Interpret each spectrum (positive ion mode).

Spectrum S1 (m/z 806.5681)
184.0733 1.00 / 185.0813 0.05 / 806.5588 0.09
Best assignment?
phosphatidylcholine; PC 38:6; C46H80NO8P; [M+H]+. Observed at 6.7 min.
Peaks: 184.0733 C5H15NO4P+; 185.0813 C9H13O4+

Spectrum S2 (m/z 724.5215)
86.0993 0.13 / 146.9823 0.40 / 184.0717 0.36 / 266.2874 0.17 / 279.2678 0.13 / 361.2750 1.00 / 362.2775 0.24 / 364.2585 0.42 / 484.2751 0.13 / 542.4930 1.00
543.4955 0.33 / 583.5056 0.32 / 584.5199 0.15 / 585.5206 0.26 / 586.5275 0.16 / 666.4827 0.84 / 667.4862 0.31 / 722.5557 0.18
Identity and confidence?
Composition C41H75NO7P+; not identified further. Likely class: Glycerophospholipids. Confidence 0.99. Observed at 6.8 min.
Peaks: 279.2678 C19H35O+; 361.2750 C23H37O3+; 364.2585 C18H39NO4P+; 542.4930 C36H64NO2+; 583.5056 C39H67O3+; 584.5199 C35H71NO3P+; 666.4827 C38H69NO6P+

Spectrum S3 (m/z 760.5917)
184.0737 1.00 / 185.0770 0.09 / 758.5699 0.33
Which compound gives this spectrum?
C42H83NO8P+; most likely C42H82NO8P as [M+H]+. No structure assigned. Confidence 0.95. Observed at 6.8 min.
Peaks: 184.0737 C5H15NO4P+

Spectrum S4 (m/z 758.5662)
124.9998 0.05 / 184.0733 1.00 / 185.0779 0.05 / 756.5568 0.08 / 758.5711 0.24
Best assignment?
phosphatidylcholine; PC 34:2; C42H80NO8P; [M+H]+. Observed at 6.5 min.
Peaks: 124.9998 C2H6O4P+; 184.0733 C5H15NO4P+; 758.5711 C42H81NO8P+ (precursor)

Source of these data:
Instrument: impact
Run type: blank
Method: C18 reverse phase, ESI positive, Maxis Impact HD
Data set: Malawi Legume Study
Repository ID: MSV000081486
